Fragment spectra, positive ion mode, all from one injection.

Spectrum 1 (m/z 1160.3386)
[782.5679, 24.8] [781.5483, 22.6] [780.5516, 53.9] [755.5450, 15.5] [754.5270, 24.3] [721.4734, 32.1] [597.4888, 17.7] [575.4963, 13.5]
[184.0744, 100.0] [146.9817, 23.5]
No confident match or formula. Retention time: 395 s.

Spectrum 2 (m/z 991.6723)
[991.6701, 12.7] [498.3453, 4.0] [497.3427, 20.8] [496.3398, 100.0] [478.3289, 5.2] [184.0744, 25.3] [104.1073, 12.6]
Ion formula C48H101N2O14P2+; adduct and structure open. Class: Glycerophospholipids. Retention time: 214 s.
Peaks: m/z 104.1073 C5H14NO+ | m/z 184.0744 C5H15NO4P+ | m/z 478.3289 C24H49NO6P+ | m/z 496.3398 C24H51NO7P+ | m/z 991.6701 C48H101N2O14P2+ precursor

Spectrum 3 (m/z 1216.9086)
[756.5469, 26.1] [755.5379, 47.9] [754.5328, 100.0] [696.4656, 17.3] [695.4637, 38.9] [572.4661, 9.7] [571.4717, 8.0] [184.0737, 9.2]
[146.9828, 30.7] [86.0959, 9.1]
Not annotated. Retention time: 354 s.

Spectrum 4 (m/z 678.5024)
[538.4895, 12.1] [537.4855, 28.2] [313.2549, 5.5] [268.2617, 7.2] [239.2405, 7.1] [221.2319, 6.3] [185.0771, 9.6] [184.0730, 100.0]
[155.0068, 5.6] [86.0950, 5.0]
Ion formula C36H73NO8P+; adduct and structure open. Class: Glycerophospholipids. Retention time: 349 s.
Peaks: m/z 184.0730 C5H15NO4P+ | m/z 313.2549 C22H33O+ | m/z 537.4855 C34H65O4+

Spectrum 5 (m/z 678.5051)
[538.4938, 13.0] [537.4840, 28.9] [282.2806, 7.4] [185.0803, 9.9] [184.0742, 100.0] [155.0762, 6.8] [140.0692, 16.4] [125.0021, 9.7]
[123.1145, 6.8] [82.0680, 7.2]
Ion formula C36H73NO8P+; adduct and structure open. Class: Glycerophospholipids. Retention time: 315 s.
Peaks: m/z 184.0742 C5H15NO4P+ | m/z 282.2806 C18H36NO+

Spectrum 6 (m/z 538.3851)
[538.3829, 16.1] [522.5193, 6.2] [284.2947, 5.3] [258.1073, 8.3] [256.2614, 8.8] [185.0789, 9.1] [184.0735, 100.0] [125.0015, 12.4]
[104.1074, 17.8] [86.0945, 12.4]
Lipid: LPC 19:0 (C27H56NO7P, [M+H]+). Branching and the place of the chain on the backbone are not determined. Retention time: 274 s.
Peaks: m/z 104.1074 C5H14NO+ | m/z 184.0735 C5H15NO4P+ | m/z 284.2947 C18H38NO+ | m/z 538.3829 C27H57NO7P+ precursor

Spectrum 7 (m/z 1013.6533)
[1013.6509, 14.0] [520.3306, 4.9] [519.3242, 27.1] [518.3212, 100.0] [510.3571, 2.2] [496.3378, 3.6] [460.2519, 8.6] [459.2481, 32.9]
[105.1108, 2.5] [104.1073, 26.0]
Ion formula C48H100N2NaO14P2+; adduct and structure open. Class: Glycerophospholipids. Retention time: 215 s.
Peaks: m/z 104.1073 C5H14NO+ | m/z 1013.6509 C48H100N2NaO14P2+ precursor

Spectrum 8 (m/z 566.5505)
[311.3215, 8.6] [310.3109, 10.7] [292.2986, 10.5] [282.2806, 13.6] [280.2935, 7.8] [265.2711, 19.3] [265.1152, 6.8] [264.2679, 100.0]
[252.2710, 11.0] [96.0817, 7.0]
ceramide; Cer 18:1;O2/18:0; C36H71NO3; [M+H]+. Retention time: 476 s.
Peaks: m/z 96.0817 C6H10N+ | m/z 252.2710 C17H34N+ | m/z 264.2679 C18H34N+ | m/z 282.2806 C18H36NO+ | m/z 292.2986 C20H38N+ | m/z 310.3109 C20H40NO+

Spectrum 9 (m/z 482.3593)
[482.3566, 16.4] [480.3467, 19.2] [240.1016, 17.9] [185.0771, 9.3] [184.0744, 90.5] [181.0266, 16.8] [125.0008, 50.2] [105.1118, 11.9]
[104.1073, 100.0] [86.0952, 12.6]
Level 3: C24H52NO6P | [M+H]+ | LPC O-16:0 or isomer. Class: ether lysophosphatidylcholine. Retention time: 225 s.
Peaks: m/z 104.1073 C5H14NO+ | m/z 125.0008 C2H6O4P+ | m/z 184.0744 C5H15NO4P+ | m/z 482.3566 C24H53NO6P+ precursor

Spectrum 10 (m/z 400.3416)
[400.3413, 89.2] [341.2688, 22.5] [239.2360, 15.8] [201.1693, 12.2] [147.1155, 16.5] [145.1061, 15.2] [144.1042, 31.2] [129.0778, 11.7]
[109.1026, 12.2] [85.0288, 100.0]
Ion formula C23H46NO4+; adduct and structure open. Class: Fatty Acyls. Retention time: 269 s.
Peaks: m/z 85.0288 C4H5O2+ | m/z 109.1026 C8H13+ | m/z 239.2360 C16H31O+ | m/z 341.2688 C20H37O4+ | m/z 400.3413 C23H46NO4+ precursor

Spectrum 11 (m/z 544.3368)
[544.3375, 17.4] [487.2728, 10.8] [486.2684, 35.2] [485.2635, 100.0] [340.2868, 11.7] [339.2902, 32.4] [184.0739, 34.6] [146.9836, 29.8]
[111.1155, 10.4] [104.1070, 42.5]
C26H52NNaO7P+; most likely C26H52NO7P as [M+Na]+. No structure assigned. Class: Glycerophospholipids. Retention time: 232 s.
Peaks: m/z 104.1070 C5H14NO+ | m/z 146.9836 C4H4O4P+ | m/z 340.2868 C20H38NO3+ | m/z 485.2635 C23H43NaO7P+ | m/z 544.3375 C26H52NNaO7P+ precursor

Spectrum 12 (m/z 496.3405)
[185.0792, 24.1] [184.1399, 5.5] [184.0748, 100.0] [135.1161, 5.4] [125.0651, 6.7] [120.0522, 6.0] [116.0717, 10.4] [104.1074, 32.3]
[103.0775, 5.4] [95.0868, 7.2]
Level 3: LPC 16:0 | C24H50NO7P | [M+H]+. Retention time: 260 s.
Peaks: m/z 95.0868 C7H11+ | m/z 104.1074 C5H14NO+ | m/z 116.0717 C5H10NO2+ | m/z 135.1161 C10H15+

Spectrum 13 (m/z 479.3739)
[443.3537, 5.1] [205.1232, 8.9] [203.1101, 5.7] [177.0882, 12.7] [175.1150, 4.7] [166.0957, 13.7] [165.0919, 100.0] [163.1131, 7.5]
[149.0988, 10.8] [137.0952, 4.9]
C29H51O5+; most likely C29H50O5 as [M+H]+. No structure assigned. Class: Prenol lipids. Retention time: 277 s.
Peaks: m/z 163.1131 C11H15O+ | m/z 165.0919 C10H13O2+ | m/z 205.1232 C13H17O2+ | m/z 443.3537 C29H47O3+
Structure candidates for C29H50O5 [M+H]+, most likely first: Cc1c(C)c2c(c(C)c1O)CCC(C)(CCCC(C)CCCC(C)(O)CCC(O)C(C)(C)O)O2: 0.45 | Cc1c(C)c2c(c(C)c1O)CCC(C)(CCCC(CO)CCCC(CO)CCCC(C)CO)O2: 0.09 | CCC(O)C(O)CCC(C)(O)CCCC(C)CCCC1(C)CCc2c(C)c(O)c(C)c(C)c2O1: 0.07 | none of these: 0.39

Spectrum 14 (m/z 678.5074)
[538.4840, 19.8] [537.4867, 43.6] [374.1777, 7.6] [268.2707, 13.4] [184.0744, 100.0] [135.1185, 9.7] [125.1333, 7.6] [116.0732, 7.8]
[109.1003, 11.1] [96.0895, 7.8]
Ion formula C36H73NO8P+; adduct and structure open. Class: Glycerophospholipids. Retention time: 381 s.
Peaks: m/z 125.1333 C9H17+ | m/z 184.0744 C5H15NO4P+ | m/z 537.4867 C34H65O4+ | m/z 538.4840 C33H64NO4+

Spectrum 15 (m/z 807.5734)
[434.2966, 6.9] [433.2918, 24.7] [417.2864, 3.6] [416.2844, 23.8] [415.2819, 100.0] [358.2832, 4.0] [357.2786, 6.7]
Ion formula C48H80NaO8+; adduct and structure open. Class: Steroids and steroid derivatives. Retention time: 191 s.
Peaks: m/z 415.2819 C24H40NaO4+

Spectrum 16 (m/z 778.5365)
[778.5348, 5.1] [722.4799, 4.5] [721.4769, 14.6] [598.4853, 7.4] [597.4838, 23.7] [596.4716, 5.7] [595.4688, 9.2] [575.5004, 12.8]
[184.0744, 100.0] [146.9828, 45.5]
[M+H]+ of PC 36:6, C44H76NO8P. Retention time: 332 s.
Peaks: m/z 184.0744 C5H15NO4P+ | m/z 596.4716 C38H62NO4+ | m/z 778.5348 C44H77NO8P+ precursor

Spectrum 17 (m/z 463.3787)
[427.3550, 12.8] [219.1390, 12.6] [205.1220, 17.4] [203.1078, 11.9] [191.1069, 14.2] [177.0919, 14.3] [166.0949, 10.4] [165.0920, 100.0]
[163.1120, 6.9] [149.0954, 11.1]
C29H51O4+; most likely C29H50O4 as [M+H]+. No structure assigned. Class: Prenol lipids. Retention time: 352 s.
Peaks: m/z 149.0954 C10H13O+ | m/z 163.1120 C11H15O+ | m/z 165.0920 C10H13O2+ | m/z 177.0919 C11H13O2+ | m/z 191.1069 C12H15O2+ | m/z 203.1078 C13H15O2+ | m/z 205.1220 C13H17O2+ | m/z 219.1390 C14H19O2+
Structure candidates for C29H50O4 [M+H]+, most likely first: Cc1c(C)c2c(c(C)c1O)CCC(C)(CCCC(C)CCCC(C)(O)CCCC(C)(C)O)O2: 0.22 | Cc1c(C)c2c(c(C)c1O)CCC(C)(CCCC(C)CC(O)CC(C)CCCC(C)(C)O)O2: 0.05 | CC1=C(C)C(=O)C(CCC(C)(O)CCCC(C)CCCC(C)CCCC(C)CO)=C(C)C1=O: 0.04 | none of these: 0.69

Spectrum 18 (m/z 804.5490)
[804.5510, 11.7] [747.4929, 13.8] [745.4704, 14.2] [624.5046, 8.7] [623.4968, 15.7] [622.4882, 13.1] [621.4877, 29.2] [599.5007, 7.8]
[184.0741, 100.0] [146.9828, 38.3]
[M+H]+ of PC 38:7, C46H78NO8P. Retention time: 401 s.
Peaks: m/z 184.0741 C5H15NO4P+ | m/z 747.4929 C43H72O8P+ | m/z 804.5510 C46H79NO8P+ precursor

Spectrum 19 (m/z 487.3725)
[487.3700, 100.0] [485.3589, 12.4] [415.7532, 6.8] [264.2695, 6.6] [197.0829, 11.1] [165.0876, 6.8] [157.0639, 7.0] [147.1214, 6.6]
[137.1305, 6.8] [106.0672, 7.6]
No confident match or formula. Retention time: 295 s.

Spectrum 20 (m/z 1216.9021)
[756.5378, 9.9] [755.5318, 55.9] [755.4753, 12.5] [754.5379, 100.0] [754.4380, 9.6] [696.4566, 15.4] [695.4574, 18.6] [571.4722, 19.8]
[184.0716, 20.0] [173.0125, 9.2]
No confident match or formula. Retention time: 356 s.

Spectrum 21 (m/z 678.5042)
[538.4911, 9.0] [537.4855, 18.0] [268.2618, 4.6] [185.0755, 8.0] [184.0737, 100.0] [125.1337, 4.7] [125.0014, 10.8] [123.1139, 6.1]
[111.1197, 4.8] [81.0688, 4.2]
Ion formula C36H73NO8P+; adduct and structure open. Class: Glycerophospholipids. Retention time: 308 s.
Peaks: m/z 125.1337 C9H17+ | m/z 184.0737 C5H15NO4P+ | m/z 537.4855 C34H65O4+

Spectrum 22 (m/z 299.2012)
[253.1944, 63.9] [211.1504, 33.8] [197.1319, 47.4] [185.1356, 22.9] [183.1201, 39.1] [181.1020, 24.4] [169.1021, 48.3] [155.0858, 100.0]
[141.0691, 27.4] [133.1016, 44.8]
Ion formula C20H27O2+; adduct and structure open. Class: Prenol lipids. Retention time: 202 s.
Peaks: m/z 133.1016 C10H13+ | m/z 141.0691 C11H9+ | m/z 155.0858 C12H11+ | m/z 169.1021 C13H13+ | m/z 181.1020 C14H13+ | m/z 197.1319 C15H17+ | m/z 253.1944 C19H25+

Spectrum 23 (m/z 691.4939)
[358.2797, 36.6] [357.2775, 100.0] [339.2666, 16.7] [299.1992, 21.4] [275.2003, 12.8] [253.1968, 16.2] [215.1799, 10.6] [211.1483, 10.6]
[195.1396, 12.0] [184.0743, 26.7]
Unassigned. Retention time: 203 s.

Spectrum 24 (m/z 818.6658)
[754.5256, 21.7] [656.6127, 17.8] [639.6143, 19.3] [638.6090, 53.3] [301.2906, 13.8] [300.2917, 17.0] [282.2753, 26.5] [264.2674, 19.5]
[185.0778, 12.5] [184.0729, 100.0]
PC 38:0, C46H92NO8P, [M+H]+; phosphatidylcholine by its class-specific fragments. Retention time: 351 s.
Peaks: m/z 184.0729 C5H15NO4P+ | m/z 264.2674 C18H34N+ | m/z 300.2917 C18H38NO2+ | m/z 301.2906 C22H37+ | m/z 638.6090 C40H80NO4+ | m/z 656.6127 C40H83NO3P+

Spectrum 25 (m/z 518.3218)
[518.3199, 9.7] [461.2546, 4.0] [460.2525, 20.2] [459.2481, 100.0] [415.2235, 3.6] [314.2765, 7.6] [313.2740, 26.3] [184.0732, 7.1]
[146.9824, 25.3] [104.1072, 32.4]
Level 3: C24H50NO7P | [M+Na]+ | LPC 16:0 or isomer. The spectrum gives chain length, not branching or attachment site. Belongs to lysophosphatidylcholine. Retention time: 215 s.
Peaks: m/z 104.1072 C5H14NO+ | m/z 146.9824 C2H5NaO4P+ | m/z 313.2740 C19H37O3+ | m/z 415.2235 C19H37NaO6P+ | m/z 459.2481 C21H41NaO7P+ | m/z 518.3199 C24H50NNaO7P+ precursor

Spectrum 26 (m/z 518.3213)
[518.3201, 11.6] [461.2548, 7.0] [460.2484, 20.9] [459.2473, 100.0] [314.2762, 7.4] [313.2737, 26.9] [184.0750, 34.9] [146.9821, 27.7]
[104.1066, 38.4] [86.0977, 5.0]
[M+Na]+ of C24H50NO7P. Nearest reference: LPC 16:0; the fit is partial. Branching and the place of the chain on the backbone are not determined. Belongs to lysophosphatidylcholine. Retention time: 213 s.
Peaks: m/z 86.0977 C5H12N+ | m/z 104.1066 C5H14NO+ | m/z 146.9821 C2H5NaO4P+ | m/z 313.2737 C19H37O3+ | m/z 459.2473 C21H41NaO7P+ | m/z 518.3201 C24H50NNaO7P+ precursor

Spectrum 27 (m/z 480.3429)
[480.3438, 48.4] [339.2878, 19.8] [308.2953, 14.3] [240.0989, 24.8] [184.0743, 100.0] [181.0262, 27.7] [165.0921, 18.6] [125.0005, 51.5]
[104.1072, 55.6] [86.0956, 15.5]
C24H51NO6P+; most likely C24H50NO6P as [M+H]+. No structure assigned. Class: Glycerophospholipids. Retention time: 227 s.
Peaks: m/z 86.0956 C5H12N+ | m/z 104.1072 C5H14NO+ | m/z 125.0005 C2H6O4P+ | m/z 165.0921 C10H13O2+ | m/z 181.0262 C5H10O5P+ | m/z 184.0743 C5H15NO4P+ | m/z 240.0989 C8H19NO5P+ | m/z 308.2953 C20H38NO+ | m/z 480.3438 C24H51NO6P+ precursor

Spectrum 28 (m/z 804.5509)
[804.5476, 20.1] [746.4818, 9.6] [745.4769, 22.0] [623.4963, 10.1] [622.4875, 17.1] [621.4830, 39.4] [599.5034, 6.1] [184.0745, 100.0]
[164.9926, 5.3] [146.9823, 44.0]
Ion formula C44H80NNaO8P+; adduct and structure open. Class: Glycerophospholipids. Retention time: 365 s.
Peaks: m/z 146.9823 C2H5NaO4P+ | m/z 164.9926 C2H7NaO5P+ | m/z 745.4769 C41H71NaO8P+ | m/z 804.5476 C44H80NNaO8P+ precursor

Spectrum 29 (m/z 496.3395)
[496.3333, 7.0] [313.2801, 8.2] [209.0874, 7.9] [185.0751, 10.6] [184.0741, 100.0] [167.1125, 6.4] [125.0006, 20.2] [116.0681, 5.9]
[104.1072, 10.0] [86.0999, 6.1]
LPC 16:0, C24H50NO7P, [M+H]+; lysophosphatidylcholine by its class-specific fragments. Branching and the place of the chain on the backbone are not determined. Retention time: 261 s.
Peaks: m/z 104.1072 C5H14NO+ | m/z 125.0006 C2H6O4P+ | m/z 184.0741 C5H15NO4P+

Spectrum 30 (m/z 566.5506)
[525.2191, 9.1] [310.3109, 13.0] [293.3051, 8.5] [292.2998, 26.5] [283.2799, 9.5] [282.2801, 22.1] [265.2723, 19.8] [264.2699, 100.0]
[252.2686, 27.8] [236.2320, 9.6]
Cer 18:1;O2/18:0, C36H71NO3, [M+H]+; ceramide by its class-specific fragments. Retention time: 474 s.
Peaks: m/z 252.2686 C17H34N+ | m/z 264.2699 C18H34N+ | m/z 282.2801 C18H36NO+ | m/z 292.2998 C20H38N+ | m/z 310.3109 C20H40NO+

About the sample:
Organism: Mus musculus
MS platform: impact
Sample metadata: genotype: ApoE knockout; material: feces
Dataset: ApoE-Knockout Mice Hypoxia Antibiotics
Accession: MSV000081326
